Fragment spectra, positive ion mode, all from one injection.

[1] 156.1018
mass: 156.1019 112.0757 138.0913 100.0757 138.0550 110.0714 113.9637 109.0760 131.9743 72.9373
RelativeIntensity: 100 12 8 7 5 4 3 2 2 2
ann: [C8H14NO2+ (precursor)] [C6H10NO+] [C8H12NO+] [C5H10NO+] - - - - - -
Identity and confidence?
Ion formula C8H14NO2+; adduct and structure open. Confidence 0.98. Elutes at 0.7 min.

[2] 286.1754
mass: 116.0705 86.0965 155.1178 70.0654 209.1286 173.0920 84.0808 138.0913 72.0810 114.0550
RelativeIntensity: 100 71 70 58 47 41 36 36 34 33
ann: [C5H10NO2+] [C5H12N+] [C8H15N2O+] [C4H8N+] [C11H17N2O2+] [C7H13N2O3+] [C5H10N+] [C8H12NO+] [C4H10N+] [C5H8NO2+]
Which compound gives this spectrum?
Tentative composition C13H24N3O4+. Confidence 0.59. Elutes at 0.9 min.
Ranked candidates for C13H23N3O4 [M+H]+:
- CC(C)CC(N)C(=O)NCC(=O)N1CCCC1C(=O)O, p=21%
- Leu-Pro-Gly, CC(C)CC(N)C(=O)N1CCCC1C(=O)NCC(=O)O, p=7%
- Ile-Gly-Pro, CCC(C)C(N)C(=O)NCC(=O)N1CCCC1C(=O)O, p=7%
- Gly-Leu-Pro, CC(C)CC(NC(=O)CN)C(=O)N1CCCC1C(=O)O, p=4%
- other, p=61%

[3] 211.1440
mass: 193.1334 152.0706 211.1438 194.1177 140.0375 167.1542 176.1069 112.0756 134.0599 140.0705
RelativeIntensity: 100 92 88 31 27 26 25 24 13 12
ann: [C11H17N2O+] [C8H10NO2+] [C11H19N2O2+ (precursor)] [C11H16NO2+] - [C10H19N2+] [C11H14NO+] [C6H10NO+] [C8H8NO+] [C7H10NO2+]
Which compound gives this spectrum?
Ion formula C11H19N2O2+; adduct and structure open. Confidence 0.99. Elutes at 0.4 min.

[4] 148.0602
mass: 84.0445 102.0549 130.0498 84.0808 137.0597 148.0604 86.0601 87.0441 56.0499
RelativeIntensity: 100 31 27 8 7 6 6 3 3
ann: [C4H6NO+] [C4H8NO2+] [C5H8NO3+] - - [C5H10NO4+ (precursor)] - - [C3H6N+]
Which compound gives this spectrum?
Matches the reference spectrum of glutamic acid. Formula C5H9NO4, ion [M+H]+, structure OC(=O)CCC(N)C(=O)O. A positional isomer or stereoisomer could give the same spectrum. Belongs to Organic acids and derivatives > Carboxylic acids and derivatives. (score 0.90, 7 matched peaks). Elutes at 0.5 min.

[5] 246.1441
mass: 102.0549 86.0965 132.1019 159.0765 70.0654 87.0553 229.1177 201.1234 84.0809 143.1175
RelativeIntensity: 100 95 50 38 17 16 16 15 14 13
ann: [C4H8NO2+] [C5H12N+] [C6H14NO2+] [C6H11N2O3+] [C4H8N+] [C3H7N2O+] [C10H17N2O4+] [C9H17N2O3+] [C5H10N+] [C7H15N2O+]
What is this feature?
C10H20N3O4+; most likely C10H19N3O4 as [M+H]+. No structure assigned. Confidence 0.99. Elutes at 0.7 min.
Ranked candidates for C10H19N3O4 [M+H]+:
- Gly-Gly-Ile, CCC(C)C(NC(=O)CNC(=O)CN)C(=O)O, p=6%
- Gly-Gly-Leu, CC(C)CC(NC(=O)CNC(=O)CN)C(=O)O, p=5%
- other, p=89%

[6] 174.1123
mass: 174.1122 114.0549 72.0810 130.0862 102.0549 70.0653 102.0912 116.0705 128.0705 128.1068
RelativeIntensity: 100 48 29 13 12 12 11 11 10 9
ann: [C8H16NO3+ (precursor)] [C5H8NO2+] [C4H10N+] [C6H12NO2+] [C4H8NO2+] [C4H8N+] [C5H12NO+] [C5H10NO2+] [C6H10NO2+] [C7H14NO+]
Identity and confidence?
Ion formula C8H16NO3+; adduct and structure open. Confidence 0.99. Elutes at 0.3 min.

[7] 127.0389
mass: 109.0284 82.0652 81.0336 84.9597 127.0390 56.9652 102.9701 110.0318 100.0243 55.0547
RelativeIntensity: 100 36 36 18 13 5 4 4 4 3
ann: [C6H5O2+] - [C5H5O+] - [C6H7O3+ (precursor)] - - - - -
Which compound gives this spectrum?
Ion formula C6H7O3+; adduct and structure open. Confidence 1.00. Elutes at 0.6 min.

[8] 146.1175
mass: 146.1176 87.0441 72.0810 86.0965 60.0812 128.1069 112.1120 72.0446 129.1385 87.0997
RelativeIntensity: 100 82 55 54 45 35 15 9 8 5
ann: [C7H16NO2+ (precursor)] [C4H7O2+] [C4H10N+] [C5H12N+] [C3H10N+] [C7H14NO+] - [C3H6NO+] - -
What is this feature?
Ion formula C7H16NO2+; adduct and structure open. Confidence 1.00. Elutes at 0.3 min.

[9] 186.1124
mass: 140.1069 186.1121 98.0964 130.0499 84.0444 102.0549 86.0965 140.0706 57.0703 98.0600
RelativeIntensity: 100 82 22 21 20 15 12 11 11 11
ann: [C8H14NO+] [C9H16NO3+ (precursor)] [C6H12N+] [C5H8NO3+] [C4H6NO+] [C4H8NO2+] [C5H12N+] [C7H10NO2+] [C4H9+] [C5H8NO+]
What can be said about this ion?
Ion formula C9H16NO3+; adduct and structure open. Confidence 0.99. Elutes at 0.4 min.

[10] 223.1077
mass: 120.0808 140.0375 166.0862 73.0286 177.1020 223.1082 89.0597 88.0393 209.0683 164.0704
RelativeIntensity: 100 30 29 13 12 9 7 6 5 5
ann: [C8H10N+] - [C9H12NO2+] - [C10H13N2O+] [C11H15N2O3+ (precursor)] - - - -
Identity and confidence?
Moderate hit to Glycyl-L-phenylalanine, NCC(=O)NC(Cc1ccccc1)C(=O)O; C11H14N2O3 as [M+H]+. The formula is firmer than the structure. Class: Carboxylic acids and derivatives. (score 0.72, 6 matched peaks). Elutes at 0.6 min.

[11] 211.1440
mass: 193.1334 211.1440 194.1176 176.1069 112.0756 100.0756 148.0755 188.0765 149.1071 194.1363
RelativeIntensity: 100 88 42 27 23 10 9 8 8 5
ann: [C11H17N2O+] [C11H19N2O2+ (precursor)] [C11H16NO2+] [C11H14NO+] [C6H10NO+] [C5H10NO+] [C9H10NO+] - [C9H13N2+] -
Identity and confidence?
Ion formula C11H19N2O2+; adduct and structure open. Confidence 1.00. Elutes at 0.8 min.

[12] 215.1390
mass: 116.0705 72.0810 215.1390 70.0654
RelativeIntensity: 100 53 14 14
ann: [C5H10NO2+ (*N1CCCC1C(=O)O)] [C4H10N+ valine immonium] [C10H19N2O3+ (precursor)] [C4H8N+ pyrrolinium (proline/pyrrolidine immonium)]
What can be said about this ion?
[M+H]+ of Valylproline (C10H18N2O3); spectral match. C(N)(C(=O)N1CCCC1C(=O)O)C(C)C. (Organic acids and derivatives > Carboxylic acids and derivatives). Elutes at 0.5 min.

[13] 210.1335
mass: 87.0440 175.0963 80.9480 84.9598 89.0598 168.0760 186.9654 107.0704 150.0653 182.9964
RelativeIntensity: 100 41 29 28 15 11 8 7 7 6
ann: [C4H7O2+] [C8H15O4+] - - [C4H9O2+] - - [C4H11O3+] - -
What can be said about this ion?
C8H20NO5+; most likely C8H16O5 as [M+NH4]+. No structure assigned. Confidence 0.97. Elutes at 0.2 min.
Ranked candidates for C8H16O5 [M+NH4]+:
- 2-[2-[2-(2-hydroxyethoxy)ethoxy]ethoxy]acetaldehyde, O=CCOCCOCCOCCO, p=9%
- 2-(2-hydroxyethoxy)ethyl 4-hydroxybutanoate, O=C(CCCO)OCCOCCO, p=9%
- other, p=82%

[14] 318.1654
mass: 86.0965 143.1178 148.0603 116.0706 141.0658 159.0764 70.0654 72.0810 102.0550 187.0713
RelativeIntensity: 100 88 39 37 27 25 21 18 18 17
ann: [C5H12N+] [C7H15N2O+] [C5H10NO4+] [C5H10NO2+] [C6H9N2O2+] [C6H11N2O3+] [C4H8N+] [C4H10N+] [C4H8NO2+] [C7H11N2O4+]
Best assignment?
C13H24N3O6+; most likely C13H23N3O6 as [M+H]+. No structure assigned. Confidence 0.95. Elutes at 0.5 min.

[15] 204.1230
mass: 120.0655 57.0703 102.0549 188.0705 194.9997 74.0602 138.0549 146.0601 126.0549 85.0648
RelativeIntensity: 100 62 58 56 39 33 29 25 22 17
ann: [C4H10NO3+] [C4H9+] [C4H8NO2+] - - [C3H8NO+] [C7H8NO2+] - [C6H8NO2+] [C5H9O+]
Annotation?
Ion formula C9H18NO4+; adduct and structure open. Class: Carboxylic acids and derivatives. Confidence 1.00. Elutes at 0.9 min.

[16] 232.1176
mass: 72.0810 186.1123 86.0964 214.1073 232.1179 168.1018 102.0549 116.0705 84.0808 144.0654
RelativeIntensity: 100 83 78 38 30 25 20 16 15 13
ann: [C4H10N+] [C9H16NO3+] [C5H12N+] [C10H16NO4+] [C10H18NO5+ (precursor)] [C9H14NO2+] [C4H8NO2+] [C5H10NO2+] [C5H10N+] [C6H10NO3+]
What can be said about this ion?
Ion formula C10H18NO5+; adduct and structure open. Class: Carboxylic acids and derivatives. Confidence 0.99. Elutes at 0.3 min.

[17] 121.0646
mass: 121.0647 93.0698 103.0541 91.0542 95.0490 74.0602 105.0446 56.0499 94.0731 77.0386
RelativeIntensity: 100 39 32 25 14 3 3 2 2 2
ann: [C8H9O+ (precursor)] [C7H9+] [C8H7+] [C7H7+] [C6H7O+] - - - - [C6H5+]
Identity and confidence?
Ion formula C8H9O+; adduct and structure open. Confidence 1.00. Elutes at 0.4 min.

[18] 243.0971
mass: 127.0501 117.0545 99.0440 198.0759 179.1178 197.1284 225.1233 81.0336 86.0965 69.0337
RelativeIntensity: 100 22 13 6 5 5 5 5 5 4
ann: [C5H7N2O2+ (*n1cc(C)c(O)nc1=O)] [C5H9O3+ (*C1CC(O)C(CO)O1)] [C5H7O2+] - - - - [C5H5O+] - [C4H5O+]
Identity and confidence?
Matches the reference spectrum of Thymidine. Formula C10H14N2O5, ion [M+H]+, structure Cc1cn(C2CC(O)C(CO)O2)c(=O)nc1O. Compound class: Nucleosides, nucleotides, and analogues > Pyrimidine nucleosides. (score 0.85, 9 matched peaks). Elutes at 0.5 min.

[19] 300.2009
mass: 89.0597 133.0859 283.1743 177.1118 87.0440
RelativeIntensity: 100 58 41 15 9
ann: [C4H9O2+ (*CCOCCO)] [C6H13O3+ (*CCOCCOCCO)] [C12H27O7+] - [C4H7O2+]
What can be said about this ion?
Best structure, with high confidence: Hexaethylene glycol, OCCOCCOCCOCCOCCOCCO (C12H26O7, [M+NH4]+). Class: Organooxygen compounds. Confidence 0.95. Elutes at 0.2 min.
Ranked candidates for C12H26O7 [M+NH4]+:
- Hexaethylene glycol, OCCOCCOCCOCCOCCOCCO, p=95%
- other, p=5%

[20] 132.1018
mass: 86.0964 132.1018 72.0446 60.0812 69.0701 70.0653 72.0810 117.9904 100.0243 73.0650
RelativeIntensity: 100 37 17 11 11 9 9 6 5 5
ann: [C5H12N+] [C6H14NO2+ (precursor)] [C3H6NO+] [C3H10N+] [C5H9+] [C4H8N+] [C4H10N+] - - [C4H9O+]
Annotation?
C6H14NO2+; most likely C6H13NO2 as [M+H]+. No structure assigned. Class: Carboxylic acids and derivatives. Confidence 0.91. Elutes at 0.3 min.
Ranked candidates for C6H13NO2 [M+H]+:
- Leucine, CC(C)CC(N)C(=O)O, p=48%
- Isoleucine, CCC(C)C(N)C(=O)O, p=8%
- other, p=44%

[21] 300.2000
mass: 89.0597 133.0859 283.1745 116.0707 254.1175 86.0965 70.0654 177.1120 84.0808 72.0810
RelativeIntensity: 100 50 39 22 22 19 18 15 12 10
ann: [C4H9O2+] [C6H13O3+] [C12H27O7+] - - - - - - -
Best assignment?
Ion formula C12H30NO7+; adduct and structure open. Class: Organooxygen compounds. Confidence 1.00. Elutes at 1.3 min.

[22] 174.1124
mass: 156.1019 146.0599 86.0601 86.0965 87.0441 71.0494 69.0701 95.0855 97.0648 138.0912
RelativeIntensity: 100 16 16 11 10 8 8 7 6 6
ann: [C8H14NO2+] - [C4H8NO+] [C5H12N+] [C4H7O2+] [C4H7O+] [C5H9+] [C7H11+] [C6H9O+] [C8H12NO+]
Which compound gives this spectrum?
C8H16NO3+; most likely C8H15NO3 as [M+H]+. No structure assigned. Confidence 0.80. Elutes at 1.1 min.

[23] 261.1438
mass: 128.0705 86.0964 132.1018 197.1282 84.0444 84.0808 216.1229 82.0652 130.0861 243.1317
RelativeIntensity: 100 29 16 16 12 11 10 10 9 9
ann: [C6H10NO2+] [C5H12N+] [C6H14NO2+] [C10H17N2O2+] [C4H6NO+] [C5H10N+] [C10H18NO4+] [C5H8N+] [C6H12NO2+] -
What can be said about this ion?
C11H21N2O5+; most likely C11H20N2O5 as [M+H]+. No structure assigned. Class: Carboxylic acids and derivatives. Confidence 0.97. Elutes at 0.6 min.

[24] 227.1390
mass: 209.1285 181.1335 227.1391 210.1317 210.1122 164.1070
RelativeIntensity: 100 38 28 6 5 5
ann: [C11H17N2O2+] [C10H17N2O+] [C11H19N2O3+ (precursor)] - [C11H16NO3+] [C10H14NO+]
What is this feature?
Ion formula C11H19N2O3+; adduct and structure open. Confidence 0.99. Elutes at 1.1 min.

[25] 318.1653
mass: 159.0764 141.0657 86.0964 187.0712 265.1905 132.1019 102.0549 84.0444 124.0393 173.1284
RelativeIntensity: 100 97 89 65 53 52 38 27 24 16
ann: [C6H11N2O3+] [C6H9N2O2+] [C5H12N+] [C7H11N2O4+] - [C6H14NO2+] [C4H8NO2+] [C4H6NO+] [C6H6NO2+] [C8H17N2O2+]
What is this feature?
C13H24N3O6+; most likely C13H23N3O6 as [M+H]+. No structure assigned. Confidence 0.97. Elutes at 0.8 min.

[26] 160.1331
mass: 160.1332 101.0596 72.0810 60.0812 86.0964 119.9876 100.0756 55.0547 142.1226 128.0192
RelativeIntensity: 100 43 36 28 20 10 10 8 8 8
ann: [C8H18NO2+ (precursor)] [C5H9O2+] [C4H10N+] [C3H10N+] [C5H12N+] - [C5H10NO+] [C4H7+] [C8H16NO+] -
Annotation?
Ion formula C8H18NO2+; adduct and structure open. Confidence 1.00. Elutes at 0.3 min.

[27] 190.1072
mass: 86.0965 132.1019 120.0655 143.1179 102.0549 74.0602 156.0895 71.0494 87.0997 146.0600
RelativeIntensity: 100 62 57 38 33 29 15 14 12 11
ann: [C5H12N+] [C6H14NO2+] [C4H10NO3+] - [C4H8NO2+] [C3H8NO+] - [C4H7O+] - -
Best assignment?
Ion formula C8H16NO4+; adduct and structure open. Class: Carboxylic acids and derivatives. Confidence 1.00. Elutes at 0.7 min.

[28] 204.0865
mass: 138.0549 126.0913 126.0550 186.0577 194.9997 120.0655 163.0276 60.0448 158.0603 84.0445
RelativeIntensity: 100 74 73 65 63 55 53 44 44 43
ann: [C7H8NO2+] [C7H12NO+] [C6H8NO2+] - - [C4H10NO3+] - [C2H6NO+] - [C4H6NO+]
Annotation?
Ion formula C8H14NO5+; adduct and structure open. Confidence 1.00. Elutes at 1.1 min.
Ranked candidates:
- N-acetylglucosamine, CC(=O)NC1C(O)OC(CO)C(O)C1O as [M+H-H2O]+, p=17%
- CC(=O)NC1C2OCC(O2)C(O)C1O as [M+H]+, p=4%
- N-Acetyl-D-Mannosamine, CC(=O)NC(C=O)C(O)C(O)C(O)CO as [M+H-H2O]+, p=3%
- other, p=76%

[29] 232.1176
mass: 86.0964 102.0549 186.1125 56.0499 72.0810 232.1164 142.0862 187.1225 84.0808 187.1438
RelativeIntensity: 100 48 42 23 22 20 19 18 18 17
ann: [C5H12N+] [C4H8NO2+] [C9H16NO3+] [C3H6N+] [C4H10N+] [C10H18NO5+ (precursor)] [C7H12NO2+] - [C5H10N+] -
Which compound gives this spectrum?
C10H18NO5+; most likely C10H17NO5 as [M+H]+. No structure assigned. Class: Carboxylic acids and derivatives. Confidence 0.96. Elutes at 0.7 min.
Ranked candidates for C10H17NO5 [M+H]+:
- CCC(C)C(=O)C(=O)NC(C(=O)O)C(C)O (in silico), p=9%
- CC(C)CC(=O)C(=O)NC(C(=O)O)C(C)O (in silico), p=3%
- other, p=88%

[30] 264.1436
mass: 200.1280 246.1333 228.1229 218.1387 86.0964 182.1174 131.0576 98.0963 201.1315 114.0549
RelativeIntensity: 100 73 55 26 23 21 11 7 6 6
ann: [C10H18NO3+] [C11H20NO5+] [C11H18NO4+] [C10H20NO4+] [C5H12N+] [C10H16NO2+] - [C6H12N+] - [C5H8NO2+]
Which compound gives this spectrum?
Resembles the [M+H]+ spectrum of a known compound (CC(C)CC(NC(C=O)C(O)C(O)C(O)CO)C(=O)O, m/z 294.1547); the precursor differs by -CH2O. Formula C11H21NO6, [M+H]+. Treat the relationship as a lead only. Elutes at 0.4 min.

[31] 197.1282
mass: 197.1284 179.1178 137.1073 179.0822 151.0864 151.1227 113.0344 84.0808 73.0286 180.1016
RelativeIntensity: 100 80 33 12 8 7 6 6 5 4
ann: [C10H17N2O2+ (precursor)] [C10H15N2O+] [C8H13N2+] - [C8H11N2O+] [C9H15N2+] [C4H5N2O2+] [C5H10N+] [C3H5O2+] [C10H14NO2+]
What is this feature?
Ion formula C10H17N2O2+; adduct and structure open. Confidence 1.00. Elutes at 0.6 min.

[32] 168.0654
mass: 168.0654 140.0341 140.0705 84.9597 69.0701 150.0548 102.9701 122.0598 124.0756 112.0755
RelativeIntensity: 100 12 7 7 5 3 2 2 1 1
ann: [C8H10NO3+ (precursor)] [C6H6NO3+] [C7H10NO2+] - [C5H9+] [C8H8NO2+] - [C7H8NO+] [C7H10NO+] [C6H10NO+]
What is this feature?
Ion formula C8H10NO3+; adduct and structure open. Confidence 0.99. Elutes at 0.7 min.

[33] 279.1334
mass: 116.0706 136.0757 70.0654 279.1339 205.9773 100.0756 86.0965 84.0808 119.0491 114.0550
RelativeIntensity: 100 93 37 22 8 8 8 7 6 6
ann: [C5H10NO2+] [C8H10NO+] [C4H8N+] [C14H19N2O4+ (precursor)] - - [C5H12N+] [C5H10N+] [C8H7O+] [C5H8NO2+]
What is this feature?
Formula C14H18N2O4, ion [M+H]+. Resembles tyrosyl-proline (NC(Cc1ccc(O)cc1)C(=O)N1CCCC1C(=O)O) but not peak for peak; possibly an isomer. (Organic acids and derivatives / Carboxylic acids and derivatives). Elutes at 0.5 min.

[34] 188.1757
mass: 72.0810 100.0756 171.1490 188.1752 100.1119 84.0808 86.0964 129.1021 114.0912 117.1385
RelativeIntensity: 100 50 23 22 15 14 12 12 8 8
ann: [C4H10N+] [C5H10NO+] [C9H19N2O+] [C9H22N3O+ (precursor)] - [C5H10N+] [C5H12N+] [C6H13N2O+] [C6H12NO+] -
Identity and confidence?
Tentative: N1-Acetylspermidine (C9H21N3O, [M+H]+), CC(=O)NCCCNCCCCN, or a close isomer. (Organic acids and derivatives / Carboximidic acids and derivatives). Elutes at 0.3 min.

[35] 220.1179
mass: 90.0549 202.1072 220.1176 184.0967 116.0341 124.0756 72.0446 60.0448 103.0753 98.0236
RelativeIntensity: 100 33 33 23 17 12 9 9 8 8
ann: [C3H8NO2+] [C9H16NO4+] [C9H18NO5+ (precursor)] [C9H14NO3+] [C4H6NO3+ (*C(=O)NCCC(=O)O)] [C7H10NO+] [C3H6NO+] - [C5H11O2+ (*C(O)C(C)(C)CO)] [C4H4NO2+]
Which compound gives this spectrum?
pantothenic acid, C9H17NO5, [M+H]+, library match (level 2). SMILES CC(C)(CO)C(O)C(=O)NCCC(=O)O. Compound class: Organic oxygen compounds > Organooxygen compounds. Elutes at 0.4 min.

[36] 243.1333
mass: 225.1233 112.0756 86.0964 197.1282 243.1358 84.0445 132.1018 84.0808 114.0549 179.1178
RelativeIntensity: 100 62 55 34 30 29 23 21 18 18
ann: [C11H17N2O3+] [C6H10NO+] [C5H12N+] [C10H17N2O2+] [C11H19N2O4+ (precursor)] [C4H6NO+] [C6H14NO2+] [C5H10N+] [C5H8NO2+] [C10H15N2O+]
Identity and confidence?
Ion formula C11H19N2O4+; adduct and structure open. Confidence 1.00. Elutes at 0.6 min.

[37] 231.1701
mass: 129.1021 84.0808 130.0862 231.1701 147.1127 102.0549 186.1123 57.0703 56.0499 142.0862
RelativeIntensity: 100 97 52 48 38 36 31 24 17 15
ann: [C6H13N2O+] [C5H10N+] [C6H12NO2+] [C11H23N2O3+ (precursor)] [C6H15N2O2+] [C4H8NO2+] [C9H16NO3+] [C4H9+] [C3H6N+] [C7H12NO2+]
What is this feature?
C11H23N2O3+; most likely C11H22N2O3 as [M+H]+. No structure assigned. Class: Carboxylic acids and derivatives. Confidence 0.96. Elutes at 0.5 min.
Ranked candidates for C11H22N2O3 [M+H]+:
- 6-amino-2-(3-methylbutanoylamino)hexanoic acid, CC(C)CC(=O)NC(CCCCN)C(=O)O, p=12%
- Lys-C5:0, CCCCC(=O)NC(CCCCN)C(=O)O (in silico), p=12%
- 2-amino-6-(pentanoylamino)hexanoic acid, CCCCC(=O)NCCCCC(N)C(=O)O (in silico), p=3%
- other, p=73%

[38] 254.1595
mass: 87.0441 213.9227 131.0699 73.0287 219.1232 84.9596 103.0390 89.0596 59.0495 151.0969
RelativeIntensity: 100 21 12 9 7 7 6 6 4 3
ann: [C4H7O2+] - [C6H11O3+] [C3H5O2+] [C10H19O5+] - [C4H7O3+] [C4H9O2+] - -
What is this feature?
C10H24NO6+; most likely C10H20O6 as [M+NH4]+. No structure assigned. Confidence 0.99. Elutes at 0.2 min.
Ranked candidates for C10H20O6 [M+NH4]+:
- O=CCOCCOCCOCCOCCO, p=15%
- 2-[2-[2-(2-hydroxyethoxy)ethoxy]ethoxy]ethyl acetate, CC(=O)OCCOCCOCCOCCO (in silico), p=3%
- other, p=82%

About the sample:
Source given for the study: environmental samples
MS platform: Q Exactive
Preparation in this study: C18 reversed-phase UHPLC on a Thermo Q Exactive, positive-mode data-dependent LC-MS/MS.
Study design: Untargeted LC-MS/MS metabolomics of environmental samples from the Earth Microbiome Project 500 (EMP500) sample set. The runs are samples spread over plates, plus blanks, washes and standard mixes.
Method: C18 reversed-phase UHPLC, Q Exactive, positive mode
Study: EMP 500 Metabolomics
